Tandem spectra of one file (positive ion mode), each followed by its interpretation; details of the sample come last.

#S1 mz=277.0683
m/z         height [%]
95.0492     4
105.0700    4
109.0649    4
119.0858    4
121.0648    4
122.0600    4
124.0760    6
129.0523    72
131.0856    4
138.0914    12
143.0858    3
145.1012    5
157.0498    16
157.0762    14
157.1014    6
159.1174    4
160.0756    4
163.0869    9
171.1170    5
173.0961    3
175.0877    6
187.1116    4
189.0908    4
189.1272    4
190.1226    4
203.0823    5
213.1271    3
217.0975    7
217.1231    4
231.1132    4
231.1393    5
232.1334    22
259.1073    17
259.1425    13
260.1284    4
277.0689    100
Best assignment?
C12H14NaO6+; most likely C12H14O6 as [M+Na]+. No structure assigned. Likely class: Benzene and substituted derivatives. Retention 271 s.
Possible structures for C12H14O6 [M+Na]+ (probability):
- 0.18 2-[2-(2-hydroxyethoxy)ethoxycarbonyl]benzoic acid, O=C(O)c1ccccc1C(=O)OCCOCCO
- 0.82 none of these
Fragment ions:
- m/z 95.0492 C6H7O+
- m/z 105.0700 C8H9+
- m/z 109.0649 C7H9O+
- m/z 119.0858 C9H11+
- m/z 121.0648 C8H9O+
- m/z 129.0523 C4H10NaO3+
- m/z 131.0856 C10H11+
- m/z 157.0498 C7H9O4+
- m/z 277.0689 C12H14NaO6+ precursor

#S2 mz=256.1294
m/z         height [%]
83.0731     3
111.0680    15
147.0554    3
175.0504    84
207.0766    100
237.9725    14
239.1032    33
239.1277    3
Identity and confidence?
C11H18N3O4+; most likely C11H14N2O4 as [M+NH4]+. No structure assigned. Likely class: Benzene and substituted derivatives. Retention 303 s.
Possible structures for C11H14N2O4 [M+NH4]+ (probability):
- 0.21 Obtucarbamate A, COC(=O)Nc1ccc(C)c(NC(=O)OC)c1
- 0.04 Obtucarbamate B, COC(=O)Nc1cccc(NC(=O)OC)c1C
- 0.75 none of these
Fragment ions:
- m/z 175.0504 C9H7N2O2+ (C2H11NO2 lost)
- m/z 207.0766 C10H11N2O3+ (CH7NO lost)
- m/z 239.1032 C11H15N2O4+ (NH3 lost)

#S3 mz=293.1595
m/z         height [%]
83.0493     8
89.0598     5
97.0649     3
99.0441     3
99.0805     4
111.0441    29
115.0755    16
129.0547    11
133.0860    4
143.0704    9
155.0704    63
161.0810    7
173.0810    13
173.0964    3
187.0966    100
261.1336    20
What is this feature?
C13H25O7+; most likely C13H24O7 as [M+H]+. No structure assigned. Retention 315 s.
Fragment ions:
- m/z 83.0493 C5H7O+
- m/z 89.0598 C4H9O2+
- m/z 111.0441 C6H7O2+
- m/z 115.0755 C6H11O2+
- m/z 129.0547 C6H9O3+
- m/z 133.0860 C6H13O3+
- m/z 143.0704 C7H11O3+
- m/z 155.0704 C8H11O3+
- m/z 161.0810 C7H13O4+
- m/z 173.0810 C8H13O4+
- m/z 187.0966 C9H15O4+
- m/z 261.1336 C12H21O6+ (CH4O lost)

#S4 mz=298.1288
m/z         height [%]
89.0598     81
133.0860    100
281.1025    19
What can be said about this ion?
C14H20NO6+; most likely C14H16O6 as [M+NH4]+. No structure assigned. Retention 374 s.
Possible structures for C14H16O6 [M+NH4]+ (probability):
- 0.13 O=C1OCCOCCOCCOC(=O)c2ccccc21 (in silico)
- 0.08 O=C1OCCOCCOCCOC(=O)c2cccc1c2
- 0.04 O=C1OCCOCCOCCOC(=O)c2ccc1cc2
- 0.75 none of these
Fragment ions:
- m/z 89.0598 C4H9O2+
- m/z 133.0860 C6H13O3+
- m/z 281.1025 C14H17O6+ (NH3 lost)

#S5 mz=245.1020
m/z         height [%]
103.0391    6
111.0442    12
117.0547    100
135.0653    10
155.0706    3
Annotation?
Ion formula C11H17O6+; adduct and structure open. This ion alone may not settle the call. Retention 391 s.
Fragment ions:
- m/z 103.0391 C4H7O3+
- m/z 111.0442 C6H7O2+
- m/z 117.0547 C5H9O3+
- m/z 135.0653 C5H11O4+

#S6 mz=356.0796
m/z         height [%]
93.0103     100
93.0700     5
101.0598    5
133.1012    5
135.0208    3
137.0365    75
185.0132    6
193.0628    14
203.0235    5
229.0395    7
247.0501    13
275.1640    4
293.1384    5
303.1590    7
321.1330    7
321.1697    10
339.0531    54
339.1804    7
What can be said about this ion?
C11H25Cl3NO5+; most likely C11H21Cl3O5 as [M+NH4]+. No structure assigned. Likely class: Glycerolipids. Retention 393 s.
Possible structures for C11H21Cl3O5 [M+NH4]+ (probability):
- 0.10 OC(CCl)COCCOCC(CCl)OCC(O)CCl
- 0.90 none of these
Fragment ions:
- m/z 93.0103 C3H6ClO+
- m/z 93.0700 C7H9+
- m/z 101.0598 C5H9O2+
- m/z 133.1012 C10H13+
- m/z 137.0365 C5H10ClO2+
- m/z 185.0132 C6H11Cl2O2+
- m/z 193.0628 C8H14ClO3+
- m/z 203.0235 C6H13Cl2O3+
- m/z 229.0395 C8H15Cl2O3+
- m/z 247.0501 C8H17Cl2O4+
- m/z 339.0531 C11H22Cl3O5+ (NH3 lost)

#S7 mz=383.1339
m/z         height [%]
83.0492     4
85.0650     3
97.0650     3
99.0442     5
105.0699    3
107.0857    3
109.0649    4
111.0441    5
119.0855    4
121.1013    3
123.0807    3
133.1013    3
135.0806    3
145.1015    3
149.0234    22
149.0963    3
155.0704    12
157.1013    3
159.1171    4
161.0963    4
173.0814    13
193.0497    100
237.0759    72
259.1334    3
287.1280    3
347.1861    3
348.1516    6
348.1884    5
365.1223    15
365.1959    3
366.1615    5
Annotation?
Ion formula C18H23O9+; adduct and structure open. Possibly formed in the source. Retention 400 s.
Fragment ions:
- m/z 83.0492 C5H7O+
- m/z 99.0442 C5H7O2+
- m/z 111.0441 C6H7O2+
- m/z 149.0234 C8H5O3+
- m/z 155.0704 C8H11O3+
- m/z 173.0814 C8H13O4+
- m/z 193.0497 C10H9O4+
- m/z 237.0759 C12H13O5+
- m/z 365.1223 C18H21O8+ (H2O lost)

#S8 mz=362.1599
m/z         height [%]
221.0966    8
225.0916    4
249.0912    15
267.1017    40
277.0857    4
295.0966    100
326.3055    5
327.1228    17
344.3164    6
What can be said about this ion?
C19H24NO6+; most likely C19H20O6 as [M+NH4]+. No structure assigned. Retention 410 s.
Fragment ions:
- m/z 221.0966 C16H13O+
- m/z 249.0912 C17H13O2+
- m/z 267.1017 C17H15O3+ (C2H9NO3 lost)
- m/z 277.0857 C18H13O3+ (CH11NO3 lost)
- m/z 295.0966 C18H15O4+ (CH9NO2 lost)
- m/z 327.1228 C19H19O5+ (H2O + NH3 lost)

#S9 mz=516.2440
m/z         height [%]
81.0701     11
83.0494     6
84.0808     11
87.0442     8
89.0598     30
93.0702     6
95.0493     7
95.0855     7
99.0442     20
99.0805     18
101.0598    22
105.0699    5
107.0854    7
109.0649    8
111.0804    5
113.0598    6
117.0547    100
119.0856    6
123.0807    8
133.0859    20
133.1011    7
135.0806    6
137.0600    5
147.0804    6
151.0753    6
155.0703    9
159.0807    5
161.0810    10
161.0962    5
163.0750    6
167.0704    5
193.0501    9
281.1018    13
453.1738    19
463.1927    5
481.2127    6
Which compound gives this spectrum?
Ion formula probably C24H38NO11+. Retention 412 s.
Fragment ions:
- m/z 81.0701 C6H9+
- m/z 83.0494 C5H7O+
- m/z 87.0442 C4H7O2+
- m/z 89.0598 C4H9O2+
- m/z 93.0702 C7H9+
- m/z 95.0493 C6H7O+
- m/z 95.0855 C7H11+
- m/z 99.0442 C5H7O2+
- m/z 99.0805 C6H11O+
- m/z 101.0598 C5H9O2+
- m/z 105.0699 C8H9+
- m/z 107.0854 C8H11+
- m/z 109.0649 C7H9O+
- m/z 111.0804 C7H11O+
- m/z 113.0598 C6H9O2+
- m/z 117.0547 C5H9O3+
- m/z 119.0856 C9H11+
- m/z 123.0807 C8H11O+
- m/z 133.0859 C6H13O3+
- m/z 133.1011 C10H13+
- m/z 135.0806 C9H11O+
- m/z 137.0600 C8H9O2+
- m/z 147.0804 C10H11O+
- m/z 151.0753 C9H11O2+
- m/z 155.0703 C8H11O3+
- m/z 159.0807 C11H11O+
- m/z 161.0810 C7H13O4+
- m/z 161.0962 C11H13O+
- m/z 163.0750 C10H11O2+
- m/z 167.0704 C9H11O3+
- m/z 193.0501 C10H9O4+
- m/z 281.1018 C14H17O6+

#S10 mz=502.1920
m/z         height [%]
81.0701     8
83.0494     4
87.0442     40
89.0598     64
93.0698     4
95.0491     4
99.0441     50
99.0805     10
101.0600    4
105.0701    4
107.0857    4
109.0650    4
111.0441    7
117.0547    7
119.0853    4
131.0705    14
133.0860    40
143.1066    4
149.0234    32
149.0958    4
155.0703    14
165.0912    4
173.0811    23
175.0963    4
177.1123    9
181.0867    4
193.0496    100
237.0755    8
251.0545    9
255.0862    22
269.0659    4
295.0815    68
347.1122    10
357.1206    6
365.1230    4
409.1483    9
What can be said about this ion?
C22H32NO12+; most likely C22H28O12 as [M+NH4]+. No structure assigned. Likely class: Carboxylic acids and derivatives. Retention 424 s.
Fragment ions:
- m/z 81.0701 C6H9+
- m/z 83.0494 C5H7O+
- m/z 87.0442 C4H7O2+
- m/z 89.0598 C4H9O2+
- m/z 99.0441 C5H7O2+
- m/z 99.0805 C6H11O+
- m/z 107.0857 C8H11+
- m/z 109.0650 C7H9O+
- m/z 111.0441 C6H7O2+
- m/z 117.0547 C5H9O3+
- m/z 131.0705 C6H11O3+
- m/z 133.0860 C6H13O3+
- m/z 143.1066 C8H15O2+
- m/z 149.0234 C8H5O3+
- m/z 149.0958 C10H13O+
- m/z 155.0703 C8H11O3+
- m/z 173.0811 C8H13O4+
- m/z 177.1123 C8H17O4+
- m/z 193.0496 C10H9O4+
- m/z 237.0755 C12H13O5+
- m/z 251.0545 C12H11O6+
- m/z 255.0862 C12H15O6+
- m/z 295.0815 C14H15O7+
- m/z 365.1230 C18H21O8+
- m/z 409.1483 C20H25O9+ (C2H7NO3 lost)

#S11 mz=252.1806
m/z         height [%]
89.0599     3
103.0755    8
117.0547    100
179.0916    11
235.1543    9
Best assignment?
Ion formula C11H26NO5+; adduct and structure open. Likely class: Carboxylic acids and derivatives. Retention 435 s.
Fragment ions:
- m/z 103.0755 C5H11O2+
- m/z 117.0547 C5H9O3+
- m/z 179.0916 C7H15O5+ (C4H11N lost)
- m/z 235.1543 C11H23O5+ (NH3 lost)

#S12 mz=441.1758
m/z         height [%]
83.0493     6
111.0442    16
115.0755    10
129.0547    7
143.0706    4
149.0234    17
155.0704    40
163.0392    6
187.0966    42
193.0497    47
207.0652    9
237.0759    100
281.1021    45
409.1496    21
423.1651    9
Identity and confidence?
C21H29O10+; most likely C21H28O10 as [M+H]+. No structure assigned. Retention 484 s.
Fragment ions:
- m/z 83.0493 C5H7O+
- m/z 111.0442 C6H7O2+
- m/z 115.0755 C6H11O2+
- m/z 129.0547 C6H9O3+
- m/z 143.0706 C7H11O3+
- m/z 149.0234 C8H5O3+
- m/z 155.0704 C8H11O3+
- m/z 163.0392 C9H7O3+
- m/z 187.0966 C9H15O4+
- m/z 193.0497 C10H9O4+
- m/z 207.0652 C11H11O4+
- m/z 237.0759 C12H13O5+
- m/z 281.1021 C14H17O6+
- m/z 409.1496 C20H25O9+ (CH4O lost)
- m/z 423.1651 C21H27O9+ (H2O lost)

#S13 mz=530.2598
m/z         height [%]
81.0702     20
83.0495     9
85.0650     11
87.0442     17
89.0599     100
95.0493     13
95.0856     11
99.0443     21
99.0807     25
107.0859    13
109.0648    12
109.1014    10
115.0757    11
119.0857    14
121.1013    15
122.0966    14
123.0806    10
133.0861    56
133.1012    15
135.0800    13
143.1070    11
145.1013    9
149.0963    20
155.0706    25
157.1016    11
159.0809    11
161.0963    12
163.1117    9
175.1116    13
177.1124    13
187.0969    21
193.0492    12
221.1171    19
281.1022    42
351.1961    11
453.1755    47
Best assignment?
C25H40NO11+; most likely C25H36O11 as [M+NH4]+. No structure assigned. Retention 486 s.
Fragment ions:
- m/z 81.0702 C6H9+
- m/z 83.0495 C5H7O+
- m/z 85.0650 C5H9O+
- m/z 87.0442 C4H7O2+
- m/z 89.0599 C4H9O2+
- m/z 95.0493 C6H7O+
- m/z 95.0856 C7H11+
- m/z 99.0443 C5H7O2+
- m/z 99.0807 C6H11O+
- m/z 107.0859 C8H11+
- m/z 109.0648 C7H9O+
- m/z 109.1014 C8H13+
- m/z 115.0757 C6H11O2+
- m/z 119.0857 C9H11+
- m/z 121.1013 C9H13+
- m/z 123.0806 C8H11O+
- m/z 133.0861 C6H13O3+
- m/z 133.1012 C10H13+
- m/z 135.0800 C9H11O+
- m/z 143.1070 C8H15O2+
- m/z 145.1013 C11H13+
- m/z 149.0963 C10H13O+
- m/z 155.0706 C8H11O3+
- m/z 157.1016 C12H13+
- m/z 159.0809 C11H11O+
- m/z 161.0963 C11H13O+
- m/z 163.1117 C11H15O+
- m/z 175.1116 C12H15O+
- m/z 177.1124 C8H17O4+
- m/z 187.0969 C9H15O4+
- m/z 193.0492 C10H9O4+
- m/z 221.1171 C13H17O3+
- m/z 281.1022 C14H17O6+
- m/z 351.1961 C23H27O3+
- m/z 453.1755 C22H29O10+ (C3H11NO lost)

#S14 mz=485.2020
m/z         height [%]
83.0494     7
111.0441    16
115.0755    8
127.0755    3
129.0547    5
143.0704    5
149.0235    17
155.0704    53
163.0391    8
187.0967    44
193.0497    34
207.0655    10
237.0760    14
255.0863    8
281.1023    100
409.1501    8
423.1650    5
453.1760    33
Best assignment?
C23H33O11+; most likely C23H32O11 as [M+H]+. No structure assigned. Retention 487 s.
Fragment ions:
- m/z 83.0494 C5H7O+
- m/z 111.0441 C6H7O2+
- m/z 115.0755 C6H11O2+
- m/z 129.0547 C6H9O3+
- m/z 143.0704 C7H11O3+
- m/z 149.0235 C8H5O3+
- m/z 155.0704 C8H11O3+
- m/z 163.0391 C9H7O3+
- m/z 187.0967 C9H15O4+
- m/z 193.0497 C10H9O4+
- m/z 207.0655 C11H11O4+
- m/z 237.0760 C12H13O5+
- m/z 255.0863 C12H15O6+
- m/z 281.1023 C14H17O6+
- m/z 409.1501 C20H25O9+ (C3H8O2 lost)
- m/z 423.1650 C21H27O9+ (C2H6O2 lost)
- m/z 453.1760 C22H29O10+ (CH4O lost)

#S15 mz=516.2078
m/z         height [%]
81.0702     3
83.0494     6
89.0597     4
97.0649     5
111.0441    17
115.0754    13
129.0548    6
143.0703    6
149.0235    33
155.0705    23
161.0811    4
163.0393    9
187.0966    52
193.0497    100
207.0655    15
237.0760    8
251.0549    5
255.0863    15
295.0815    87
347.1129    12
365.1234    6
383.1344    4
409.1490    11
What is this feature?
C23H34NO12+; most likely C23H30O12 as [M+NH4]+. No structure assigned. Retention 496 s.
Fragment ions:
- m/z 83.0494 C5H7O+
- m/z 97.0649 C6H9O+
- m/z 111.0441 C6H7O2+
- m/z 115.0754 C6H11O2+
- m/z 129.0548 C6H9O3+
- m/z 143.0703 C7H11O3+
- m/z 149.0235 C8H5O3+
- m/z 155.0705 C8H11O3+
- m/z 161.0811 C7H13O4+
- m/z 163.0393 C9H7O3+
- m/z 187.0966 C9H15O4+
- m/z 193.0497 C10H9O4+
- m/z 207.0655 C11H11O4+
- m/z 237.0760 C12H13O5+
- m/z 251.0549 C12H11O6+
- m/z 255.0863 C12H15O6+
- m/z 295.0815 C14H15O7+
- m/z 365.1234 C18H21O8+
- m/z 383.1344 C18H23O9+
- m/z 409.1490 C20H25O9+

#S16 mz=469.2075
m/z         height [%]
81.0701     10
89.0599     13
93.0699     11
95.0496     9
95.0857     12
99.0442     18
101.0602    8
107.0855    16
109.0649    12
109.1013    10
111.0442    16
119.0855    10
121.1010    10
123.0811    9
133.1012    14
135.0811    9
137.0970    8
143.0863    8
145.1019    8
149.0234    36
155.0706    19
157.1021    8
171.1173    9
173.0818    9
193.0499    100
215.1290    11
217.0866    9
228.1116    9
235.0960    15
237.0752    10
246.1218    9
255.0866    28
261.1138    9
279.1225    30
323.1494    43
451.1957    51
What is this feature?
Ion formula probably C23H33O10+. Retention 507 s.
Fragment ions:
- m/z 81.0701 C6H9+
- m/z 89.0599 C4H9O2+
- m/z 93.0699 C7H9+
- m/z 95.0496 C6H7O+
- m/z 95.0857 C7H11+
- m/z 99.0442 C5H7O2+
- m/z 101.0602 C5H9O2+
- m/z 107.0855 C8H11+
- m/z 109.0649 C7H9O+
- m/z 109.1013 C8H13+
- m/z 111.0442 C6H7O2+
- m/z 119.0855 C9H11+
- m/z 121.1010 C9H13+
- m/z 123.0811 C8H11O+
- m/z 133.1012 C10H13+
- m/z 135.0811 C9H11O+
- m/z 137.0970 C9H13O+
- m/z 143.0863 C11H11+
- m/z 145.1019 C11H13+
- m/z 149.0234 C8H5O3+
- m/z 155.0706 C8H11O3+
- m/z 157.1021 C12H13+
- m/z 171.1173 C13H15+
- m/z 173.0818 C8H13O4+
- m/z 193.0499 C10H9O4+
- m/z 217.0866 C13H13O3+
- m/z 235.0960 C13H15O4+
- m/z 237.0752 C12H13O5+
- m/z 255.0866 C12H15O6+
- m/z 279.1225 C15H19O5+
- m/z 323.1494 C17H23O6+
- m/z 451.1957 C23H31O9+ (H2O lost)

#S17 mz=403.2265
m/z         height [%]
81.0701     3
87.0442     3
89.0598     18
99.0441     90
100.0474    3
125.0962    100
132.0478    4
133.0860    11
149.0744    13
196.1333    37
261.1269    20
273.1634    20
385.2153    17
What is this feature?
C19H35N2O5S+; most likely C19H34N2O5S as [M+H]+. No structure assigned. Likely class: Fatty Acyls. Retention 512 s.
Fragment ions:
- m/z 99.0441 C5H7O2+
- m/z 125.0962 C8H13O+
- m/z 132.0478 C5H10NOS+
- m/z 149.0744 C5H13N2OS+
- m/z 196.1333 C11H18NO2+
- m/z 261.1269 C11H21N2O3S+
- m/z 273.1634 C13H25N2O2S+
- m/z 385.2153 C19H33N2O4S+ (H2O lost)

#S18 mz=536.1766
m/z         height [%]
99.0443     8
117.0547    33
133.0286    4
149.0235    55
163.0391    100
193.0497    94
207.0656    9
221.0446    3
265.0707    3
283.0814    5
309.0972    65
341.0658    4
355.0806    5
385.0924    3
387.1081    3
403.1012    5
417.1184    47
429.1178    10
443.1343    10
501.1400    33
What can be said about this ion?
C25H30NO12+; most likely C25H26O12 as [M+NH4]+. No structure assigned. Likely class: Carboxylic acids and derivatives. Retention 522 s.
Fragment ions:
- m/z 99.0443 C5H7O2+
- m/z 117.0547 C5H9O3+
- m/z 149.0235 C8H5O3+
- m/z 163.0391 C9H7O3+
- m/z 193.0497 C10H9O4+
- m/z 207.0656 C11H11O4+
- m/z 283.0814 C13H15O7+
- m/z 309.0972 C15H17O7+
- m/z 355.0806 C19H15O7+
- m/z 417.1184 C21H21O9+
- m/z 429.1178 C22H21O9+
- m/z 443.1343 C23H23O9+ (C2H7NO3 lost)
- m/z 501.1400 C25H25O11+ (H2O + NH3 lost)

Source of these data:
Source given for the study: environmental samples
Acquired on: Q Exactive
Study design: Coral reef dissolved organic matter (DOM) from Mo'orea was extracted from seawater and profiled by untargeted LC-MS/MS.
Material: seawater DOM (PPL extract)
Method: Q Exactive LC-MS/MS, PPL extract
Setting: coral reef, Mo'orea
Title: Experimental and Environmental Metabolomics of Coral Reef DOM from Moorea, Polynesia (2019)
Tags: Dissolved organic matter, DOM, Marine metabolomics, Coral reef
